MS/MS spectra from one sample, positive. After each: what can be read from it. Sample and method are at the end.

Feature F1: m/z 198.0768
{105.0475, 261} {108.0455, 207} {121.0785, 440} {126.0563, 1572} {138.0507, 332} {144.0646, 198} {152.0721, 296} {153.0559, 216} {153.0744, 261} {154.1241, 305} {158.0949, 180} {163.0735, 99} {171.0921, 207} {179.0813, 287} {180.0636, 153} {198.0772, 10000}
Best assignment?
Likely formula C9H11NO4 ([M+H]+, ion C9H12NO4+). Retention time: 0.8 min.
Peaks: 108.0455 C6H6NO+ (C3H6O3 lost) | 126.0563 C6H8NO2+ (C3H4O2 lost) | 144.0646 C6H10NO3+ (C3H2O lost) | 152.0721 C8H10NO2+ (CH2O2 lost) | 153.0559 C8H9O3+ (CH3NO lost) | 198.0772 precursor

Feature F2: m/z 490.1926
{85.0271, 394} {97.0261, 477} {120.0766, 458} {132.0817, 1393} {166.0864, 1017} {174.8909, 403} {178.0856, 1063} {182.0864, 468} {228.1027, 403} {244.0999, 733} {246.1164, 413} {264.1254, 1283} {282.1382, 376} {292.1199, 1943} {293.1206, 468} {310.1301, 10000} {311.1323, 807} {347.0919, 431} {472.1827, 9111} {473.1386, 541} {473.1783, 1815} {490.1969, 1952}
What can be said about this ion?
Likely formula C21H31NO12 ([M+H]+, ion C21H32NO12+). Retention time: 1.0 min.
Ranked candidates for C21H31NO12 [M+H]+: 30% O=C(O)C(Cc1ccccc1)NCC1(O)OCC(O)C(OC2OC(CO)C(O)C(O)C2O)C1O | 5% O=C(O)C(Cc1ccccc1)NCC1(O)OC(CO)C(OC2OC(CO)C(O)C(O)C2O)C1O (in silico) | 65% none of these
Peaks: 132.0817 C9H10N+ | 166.0864 C9H12NO2+ | 178.0856 C10H12NO2+ | 228.1027 C14H14NO2+ | 264.1254 C14H18NO4+ | 292.1199 C15H18NO5+ | 310.1301 C15H20NO6+ | 472.1827 C21H30NO11+ (H2O lost) | 490.1969 precursor

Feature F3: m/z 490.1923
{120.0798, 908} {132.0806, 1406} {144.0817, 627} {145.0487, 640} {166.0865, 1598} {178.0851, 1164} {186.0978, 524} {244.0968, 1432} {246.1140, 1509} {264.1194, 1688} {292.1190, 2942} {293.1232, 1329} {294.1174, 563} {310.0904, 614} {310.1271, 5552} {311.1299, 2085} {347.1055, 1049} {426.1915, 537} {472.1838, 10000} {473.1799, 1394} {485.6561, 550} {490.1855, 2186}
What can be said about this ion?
Likely formula C21H31NO12 ([M+H]+, ion C21H32NO12+). Retention time: 1.0 min.
Ranked candidates for C21H31NO12 [M+H]+: 30% O=C(O)C(Cc1ccccc1)NCC1(O)OCC(O)C(OC2OC(CO)C(O)C(O)C2O)C1O | 5% O=C(O)C(Cc1ccccc1)NCC1(O)OC(CO)C(OC2OC(CO)C(O)C(O)C2O)C1O (in silico) | 65% none of these
Peaks: 120.0798 C8H10N+ | 132.0806 C9H10N+ | 144.0817 C10H10N+ | 145.0487 C6H9O4+ | 166.0865 C9H12NO2+ | 244.0968 C14H14NO3+ | 246.1140 C14H16NO3+ | 292.1190 C15H18NO5+ | 294.1174 C11H20NO8+ | 472.1838 C21H30NO11+ (H2O lost)

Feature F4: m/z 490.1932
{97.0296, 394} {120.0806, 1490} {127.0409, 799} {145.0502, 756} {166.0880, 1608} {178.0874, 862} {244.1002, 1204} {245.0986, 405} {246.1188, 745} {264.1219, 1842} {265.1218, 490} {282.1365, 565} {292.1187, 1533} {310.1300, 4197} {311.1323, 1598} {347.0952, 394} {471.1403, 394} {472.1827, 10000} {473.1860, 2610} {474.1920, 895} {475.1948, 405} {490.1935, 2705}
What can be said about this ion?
Likely formula C21H31NO12 ([M+H]+, ion C21H32NO12+). Retention time: 1.0 min.
Ranked candidates for C21H31NO12 [M+H]+: 30% O=C(O)C(Cc1ccccc1)NCC1(O)OCC(O)C(OC2OC(CO)C(O)C(O)C2O)C1O | 5% O=C(O)C(Cc1ccccc1)NCC1(O)OC(CO)C(OC2OC(CO)C(O)C(O)C2O)C1O (in silico) | 65% none of these
Peaks: 120.0806 C8H10N+ | 145.0502 C6H9O4+ | 178.0874 C10H12NO2+ | 245.0986 C18H13O+ | 264.1219 C14H18NO4+ | 265.1218 C18H17O2+ | 292.1187 C15H18NO5+ | 310.1300 C15H20NO6+ | 472.1827 C21H30NO11+ (H2O lost) | 490.1935 precursor

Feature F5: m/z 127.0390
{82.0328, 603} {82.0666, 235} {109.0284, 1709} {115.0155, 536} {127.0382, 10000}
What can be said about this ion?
Composition C6H7O3+; not identified further. Retention time: 1.0 min.
Peaks: 109.0284 C6H5O2+ (H2O lost) | 127.0382 precursor

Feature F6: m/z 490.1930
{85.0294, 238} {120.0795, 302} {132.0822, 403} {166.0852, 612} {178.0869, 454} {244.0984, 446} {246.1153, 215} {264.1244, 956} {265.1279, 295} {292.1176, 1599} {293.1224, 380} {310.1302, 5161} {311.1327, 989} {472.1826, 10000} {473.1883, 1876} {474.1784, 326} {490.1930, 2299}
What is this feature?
Likely formula C21H31NO12 ([M+H]+, ion C21H32NO12+). Retention time: 1.5 min.
Ranked candidates for C21H31NO12 [M+H]+: 30% O=C(O)C(Cc1ccccc1)NCC1(O)OCC(O)C(OC2OC(CO)C(O)C(O)C2O)C1O | 5% O=C(O)C(Cc1ccccc1)NCC1(O)OC(CO)C(OC2OC(CO)C(O)C(O)C2O)C1O (in silico) | 65% none of these
Peaks: 132.0822 C9H10N+ | 178.0869 C10H12NO2+ | 244.0984 C14H14NO3+ | 264.1244 C14H18NO4+ | 292.1176 C15H18NO5+ | 310.1302 C15H20NO6+ | 472.1826 C21H30NO11+ (H2O lost) | 490.1930 precursor

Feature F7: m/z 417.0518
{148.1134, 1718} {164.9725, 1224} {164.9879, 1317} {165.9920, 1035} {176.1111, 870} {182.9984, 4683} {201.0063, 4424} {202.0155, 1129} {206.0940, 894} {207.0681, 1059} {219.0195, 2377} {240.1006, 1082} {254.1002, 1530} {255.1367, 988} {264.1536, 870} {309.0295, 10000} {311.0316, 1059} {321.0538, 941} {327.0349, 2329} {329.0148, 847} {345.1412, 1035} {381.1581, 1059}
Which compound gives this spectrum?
Unassigned. Retention time: 1.5 min.

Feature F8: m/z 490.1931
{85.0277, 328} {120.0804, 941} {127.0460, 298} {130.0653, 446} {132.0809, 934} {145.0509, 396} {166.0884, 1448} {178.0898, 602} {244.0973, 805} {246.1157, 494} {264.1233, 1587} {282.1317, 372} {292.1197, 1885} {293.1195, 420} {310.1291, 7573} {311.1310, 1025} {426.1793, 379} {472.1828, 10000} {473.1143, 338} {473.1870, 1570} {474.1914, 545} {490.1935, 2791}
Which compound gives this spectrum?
Likely formula C21H31NO12 ([M+H]+, ion C21H32NO12+). Retention time: 1.5 min.
Ranked candidates for C21H31NO12 [M+H]+: 30% O=C(O)C(Cc1ccccc1)NCC1(O)OCC(O)C(OC2OC(CO)C(O)C(O)C2O)C1O | 5% O=C(O)C(Cc1ccccc1)NCC1(O)OC(CO)C(OC2OC(CO)C(O)C(O)C2O)C1O (in silico) | 65% none of these
Peaks: 120.0804 C8H10N+ | 130.0653 C9H8N+ | 132.0809 C9H10N+ | 244.0973 C14H14NO3+ | 264.1233 C14H18NO4+ | 292.1197 C15H18NO5+ | 293.1195 C19H17O3+ | 310.1291 C15H20NO6+ | 472.1828 C21H30NO11+ (H2O lost) | 490.1935 precursor

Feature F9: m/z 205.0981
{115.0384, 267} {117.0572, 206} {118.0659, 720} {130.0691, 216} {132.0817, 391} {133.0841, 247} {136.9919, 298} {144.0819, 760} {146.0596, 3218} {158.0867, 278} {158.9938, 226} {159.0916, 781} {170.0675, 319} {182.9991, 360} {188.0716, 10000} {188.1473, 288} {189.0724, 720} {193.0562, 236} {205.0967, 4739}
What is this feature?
C11H12N2O2, seen as [M+H]+. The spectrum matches Tryptophan, NC(Cc1c[nH]c2ccccc12)C(=O)O (MSI level 2). The spectrum does not separate it from O=C(O)CNCc1c[nH]c2ccccc12. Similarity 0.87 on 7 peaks. Retention time: 1.7 min.
Peaks: 118.0659 C8H8N+ (C3H5NO2 lost) | 132.0817 C9H10N+ (C2H3NO2 lost) | 144.0819 C10H10N+ (CH3NO2 lost) | 146.0596 C9H8NO+ (C2H5NO lost) | 159.0916 C10H11N2+ (CH2O2 lost) | 188.0716 C11H10NO2+ (NH3 lost) | 205.0967 precursor

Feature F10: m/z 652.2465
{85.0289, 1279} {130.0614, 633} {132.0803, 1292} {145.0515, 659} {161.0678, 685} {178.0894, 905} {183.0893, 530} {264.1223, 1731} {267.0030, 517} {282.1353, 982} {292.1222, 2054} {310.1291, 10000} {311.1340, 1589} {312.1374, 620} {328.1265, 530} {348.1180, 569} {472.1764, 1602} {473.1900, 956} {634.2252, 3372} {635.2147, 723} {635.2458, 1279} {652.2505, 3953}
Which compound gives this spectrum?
Composition C27H42NO17+; not identified further. Retention time: 1.7 min.
Peaks: 85.0289 C4H5O2+ | 132.0803 C9H10N+ | 264.1223 C14H18NO4+ | 282.1353 C14H20NO5+ | 310.1291 C15H20NO6+ | 328.1265 C11H22NO10+ | 635.2147 C27H39O17+ (NH3 lost) | 635.2458 C27H41NO16+• | 652.2505 precursor

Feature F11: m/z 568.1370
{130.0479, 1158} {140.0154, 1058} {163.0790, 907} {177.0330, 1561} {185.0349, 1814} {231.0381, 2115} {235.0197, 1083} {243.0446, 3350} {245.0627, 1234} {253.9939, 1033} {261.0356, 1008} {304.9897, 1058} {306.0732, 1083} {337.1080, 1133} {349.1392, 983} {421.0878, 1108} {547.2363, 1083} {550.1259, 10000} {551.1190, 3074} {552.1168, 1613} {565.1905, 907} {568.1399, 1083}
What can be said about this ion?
Unassigned. Retention time: 1.7 min.

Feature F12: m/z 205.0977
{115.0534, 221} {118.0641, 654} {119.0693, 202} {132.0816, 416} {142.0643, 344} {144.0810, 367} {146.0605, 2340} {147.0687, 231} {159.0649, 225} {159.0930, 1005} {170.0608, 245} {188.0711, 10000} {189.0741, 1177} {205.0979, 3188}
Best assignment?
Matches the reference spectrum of Tryptophan. Formula C11H12N2O2, ion [M+H]+, structure O=C(O)C(N)Cc1c[nH]c2ccccc12. Could also be O=C(O)CNCc1c[nH]c2ccccc12. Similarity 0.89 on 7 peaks. Retention time: 1.7 min.
Peaks: 118.0641 C8H8N+ (C3H5NO2 lost) | 132.0816 C9H10N+ (C2H3NO2 lost) | 144.0810 C10H10N+ (CH3NO2 lost) | 146.0605 C9H8NO+ (C2H5NO lost) | 159.0930 C10H11N2+ (CH2O2 lost) | 170.0608 C11H8NO+ (H2O + NH3 lost) | 188.0711 C11H10NO2+ (NH3 lost) | 205.0979 precursor

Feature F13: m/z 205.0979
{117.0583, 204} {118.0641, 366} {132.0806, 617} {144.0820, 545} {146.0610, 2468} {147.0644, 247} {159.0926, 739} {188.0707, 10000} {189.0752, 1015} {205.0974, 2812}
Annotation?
Putatively Tryptophan (C11H12N2O2, [M+H]+): c12ccccc1[nH]cc2CC(N)C(=O)O Alternative with the same formula: O=C(O)CNCc1c[nH]c2ccccc12. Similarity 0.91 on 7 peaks. Retention time: 1.8 min.
Peaks: 132.0806 C9H10N+ (C2H3NO2 lost) | 144.0820 C10H10N+ (CH3NO2 lost) | 146.0610 C9H8NO+ (C2H5NO lost) | 159.0926 C10H11N2+ (CH2O2 lost) | 188.0707 C11H10NO2+ (NH3 lost) | 205.0974 precursor

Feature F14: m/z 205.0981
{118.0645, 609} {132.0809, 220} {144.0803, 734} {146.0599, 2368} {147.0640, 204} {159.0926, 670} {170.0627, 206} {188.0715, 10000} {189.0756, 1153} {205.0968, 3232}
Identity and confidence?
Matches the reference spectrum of Tryptophan. Formula C11H12N2O2, ion [M+H]+, structure NC(Cc1c[nH]c2ccccc12)C(=O)O. Alternative with the same formula: O=C(O)CNCc1c[nH]c2ccccc12. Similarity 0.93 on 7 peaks. Retention time: 2.0 min.
Peaks: 118.0645 C8H8N+ (C3H5NO2 lost) | 132.0809 C9H10N+ (C2H3NO2 lost) | 144.0803 C10H10N+ (CH3NO2 lost) | 146.0599 C9H8NO+ (C2H5NO lost) | 159.0926 C10H11N2+ (CH2O2 lost) | 188.0715 C11H10NO2+ (NH3 lost) | 205.0968 precursor

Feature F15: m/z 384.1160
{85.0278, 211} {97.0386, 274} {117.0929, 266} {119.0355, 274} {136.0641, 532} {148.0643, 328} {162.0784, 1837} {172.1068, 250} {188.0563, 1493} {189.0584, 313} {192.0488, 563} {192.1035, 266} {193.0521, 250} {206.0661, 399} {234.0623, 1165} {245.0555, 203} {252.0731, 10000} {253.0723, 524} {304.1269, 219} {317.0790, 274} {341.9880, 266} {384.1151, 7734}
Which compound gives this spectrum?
C14H17N5O8, [M+H]+: S-N6-succinyladenosine or an isomer (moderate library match). O=C(O)CC(Nc1ncnc2c1ncn2C1OC(CO)C(O)C1O)C(=O)O. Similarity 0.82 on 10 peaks. Retention time: 2.1 min.
Peaks: 85.0278 C4H5O2+ | 162.0784 C7H8N5+ | 252.0731 C9H10N5O4+ | 384.1151 precursor

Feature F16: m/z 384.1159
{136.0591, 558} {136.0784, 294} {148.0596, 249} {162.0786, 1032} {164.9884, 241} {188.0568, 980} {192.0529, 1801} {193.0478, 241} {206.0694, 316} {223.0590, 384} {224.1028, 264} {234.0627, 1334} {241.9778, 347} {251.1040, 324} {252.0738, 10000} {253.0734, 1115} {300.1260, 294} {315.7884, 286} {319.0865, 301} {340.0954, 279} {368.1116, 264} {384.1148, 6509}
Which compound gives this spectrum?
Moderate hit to S-N6-succinyladenosine, c12ncn(C3OC(CO)C(O)C3O)c1ncnc2NC(CC(=O)O)C(=O)O; C14H17N5O8 as [M+H]+. The formula is firmer than the structure. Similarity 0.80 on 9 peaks. Retention time: 2.1 min.
Peaks: 162.0786 C7H8N5+ | 192.0529 C7H6N5O2+ | 252.0738 C9H10N5O4+ | 253.0734 C13H9N4O2+ | 384.1148 precursor

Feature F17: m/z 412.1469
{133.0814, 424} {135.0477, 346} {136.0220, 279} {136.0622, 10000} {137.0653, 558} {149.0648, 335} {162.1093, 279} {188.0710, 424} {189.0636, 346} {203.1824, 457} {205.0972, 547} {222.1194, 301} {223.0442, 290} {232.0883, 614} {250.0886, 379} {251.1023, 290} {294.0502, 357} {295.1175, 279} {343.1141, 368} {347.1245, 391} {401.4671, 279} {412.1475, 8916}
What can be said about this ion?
Not annotated. Retention time: 2.1 min.

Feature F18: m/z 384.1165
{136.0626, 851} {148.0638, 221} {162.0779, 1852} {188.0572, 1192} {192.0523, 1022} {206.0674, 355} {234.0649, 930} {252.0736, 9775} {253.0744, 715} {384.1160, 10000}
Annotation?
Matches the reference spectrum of S-N6-succinyladenosine. Formula C14H17N5O8, ion [M+H]+, structure C(=O)(O)CC(Nc1ncnc2c1ncn2C1OC(CO)C(O)C1O)C(=O)O. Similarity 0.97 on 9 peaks. Retention time: 2.3 min.
Peaks: 136.0626 C5H6N5+ protonated adenine | 162.0779 C7H8N5+ | 192.0523 C7H6N5O2+ | 252.0736 C9H10N5O4+ | 384.1160 precursor

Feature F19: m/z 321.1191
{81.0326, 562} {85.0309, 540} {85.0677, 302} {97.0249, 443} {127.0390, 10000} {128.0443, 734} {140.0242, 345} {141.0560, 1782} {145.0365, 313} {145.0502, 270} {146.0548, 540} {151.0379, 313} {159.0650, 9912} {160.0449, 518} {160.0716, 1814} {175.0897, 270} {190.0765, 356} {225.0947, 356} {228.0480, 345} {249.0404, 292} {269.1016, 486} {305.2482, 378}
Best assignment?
Likely formula C13H20O9 ([M+H]+, ion C13H21O9+). Retention time: 2.3 min.
Ranked candidates for C13H20O9 [M+H]+: 16% COC1=CC(=O)OC(C)C1OC1OC(CO)C(O)C(O)C1O (in silico) | 84% none of these
Peaks: 81.0326 C5H5O+ | 127.0390 C6H7O3+ | 141.0560 C7H9O3+ | 159.0650 C7H11O4+

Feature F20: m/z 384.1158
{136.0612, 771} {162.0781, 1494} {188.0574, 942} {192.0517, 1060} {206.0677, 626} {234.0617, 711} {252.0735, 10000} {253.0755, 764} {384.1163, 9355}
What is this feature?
Putatively S-N6-succinyladenosine (C14H17N5O8, [M+H]+): O=C(O)CC(Nc1ncnc2c1ncn2C1OC(CO)C(O)C1O)C(=O)O Regioisomers cannot be ruled out by MS2. Belongs to Nucleosides, nucleotides, and analogues / Purine nucleosides. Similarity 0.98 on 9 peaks. Retention time: 2.3 min.
Peaks: 162.0781 C7H8N5+ | 188.0574 C8H6N5O+ | 252.0735 C9H10N5O4+ | 384.1163 precursor

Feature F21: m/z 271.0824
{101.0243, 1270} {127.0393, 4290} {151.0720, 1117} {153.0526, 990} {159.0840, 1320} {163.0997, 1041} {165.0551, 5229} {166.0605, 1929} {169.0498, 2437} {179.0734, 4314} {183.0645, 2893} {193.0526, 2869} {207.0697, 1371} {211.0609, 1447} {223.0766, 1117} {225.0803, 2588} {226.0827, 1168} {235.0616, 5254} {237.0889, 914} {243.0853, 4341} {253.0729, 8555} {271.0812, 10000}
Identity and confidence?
Composition C12H15O7+; not identified further. Retention time: 2.4 min.
Peaks: 101.0243 C4H5O3+ | 127.0393 C6H7O3+ | 165.0551 C9H9O3+ | 169.0498 C8H9O4+ | 183.0645 C9H11O4+ (C3H4O3 lost) | 211.0609 C10H11O5+ (C2H4O2 lost) | 235.0616 C12H11O5+ (2 H2O lost) | 243.0853 C11H15O6+ (CO lost) | 253.0729 C12H13O6+ (H2O lost) | 271.0812 precursor

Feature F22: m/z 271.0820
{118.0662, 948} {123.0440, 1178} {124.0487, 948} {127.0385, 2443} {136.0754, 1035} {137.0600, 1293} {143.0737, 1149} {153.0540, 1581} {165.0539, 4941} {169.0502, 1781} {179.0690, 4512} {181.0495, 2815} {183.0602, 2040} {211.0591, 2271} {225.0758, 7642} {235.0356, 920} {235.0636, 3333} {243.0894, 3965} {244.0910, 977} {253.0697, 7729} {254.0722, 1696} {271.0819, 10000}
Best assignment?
Composition C12H15O7+; not identified further. Retention time: 2.4 min.
Peaks: 123.0440 C7H7O2+ | 127.0385 C6H7O3+ | 137.0600 C8H9O2+ | 153.0540 C8H9O3+ | 165.0539 C9H9O3+ | 169.0502 C8H9O4+ | 181.0495 C9H9O4+ (C3H6O3 lost) | 211.0591 C10H11O5+ (C2H4O2 lost) | 225.0758 C11H13O5+ (CH2O2 lost) | 253.0697 C12H13O6+ (H2O lost) | 271.0819 precursor

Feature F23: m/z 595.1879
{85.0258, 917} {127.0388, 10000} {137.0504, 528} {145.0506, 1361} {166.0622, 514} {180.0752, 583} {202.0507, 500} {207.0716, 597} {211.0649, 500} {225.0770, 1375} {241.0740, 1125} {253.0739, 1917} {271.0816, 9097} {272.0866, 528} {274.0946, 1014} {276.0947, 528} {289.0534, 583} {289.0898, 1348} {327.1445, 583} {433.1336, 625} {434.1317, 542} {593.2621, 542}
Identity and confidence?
Composition C24H35O17+; not identified further. Retention time: 2.4 min.
Peaks: 127.0388 C6H7O3+ | 145.0506 C6H9O4+ | 225.0770 C11H13O5+ | 271.0816 C12H15O7+ | 327.1445 C16H23O7+ | 433.1336 C18H25O12+

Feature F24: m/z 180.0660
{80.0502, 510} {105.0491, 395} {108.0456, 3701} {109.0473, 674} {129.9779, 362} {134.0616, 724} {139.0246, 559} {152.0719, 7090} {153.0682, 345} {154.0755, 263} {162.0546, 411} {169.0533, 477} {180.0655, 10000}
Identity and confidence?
Composition C9H10NO3+; not identified further. Retention time: 2.5 min.
Ranked candidates for C9H9NO3 [M+H]+: 10% CC1C(=O)OCc2ccc(C=O)n21 | 90% none of these
Peaks: 80.0502 C5H6N+ | 108.0456 C6H6NO+ (C3H4O2 lost) | 134.0616 C8H8NO+ (CH2O2 lost) | 152.0719 C8H10NO2+ (CO lost) | 162.0546 C9H8NO2+ (H2O lost) | 180.0655 precursor

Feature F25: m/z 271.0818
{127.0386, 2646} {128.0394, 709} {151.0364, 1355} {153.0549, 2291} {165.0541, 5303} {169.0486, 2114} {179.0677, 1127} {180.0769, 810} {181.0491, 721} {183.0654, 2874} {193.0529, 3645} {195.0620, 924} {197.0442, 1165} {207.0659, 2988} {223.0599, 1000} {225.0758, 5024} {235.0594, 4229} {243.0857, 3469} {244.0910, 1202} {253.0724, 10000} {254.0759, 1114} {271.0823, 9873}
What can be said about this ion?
Composition C12H15O7+; not identified further. Retention time: 2.5 min.
Peaks: 127.0386 C6H7O3+ | 153.0549 C8H9O3+ | 165.0541 C9H9O3+ | 169.0486 C8H9O4+ | 181.0491 C9H9O4+ (C3H6O3 lost) | 183.0654 C9H11O4+ (C3H4O3 lost) | 197.0442 C9H9O5+ (C3H6O2 lost) | 207.0659 C11H11O4+ (CH2O2 + H2O lost) | 223.0599 C11H11O5+ (CH4O2 lost) | 225.0758 C11H13O5+ (CH2O2 lost) | 235.0594 C12H11O5+ (2 H2O lost) | 243.0857 C11H15O6+ (CO lost) | 253.0724 C12H13O6+ (H2O lost) | 271.0823 precursor

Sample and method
Source: Mus musculus
Mass spectrometer: maXis
Treatment: saline, Streptococcus
Material: liver
Data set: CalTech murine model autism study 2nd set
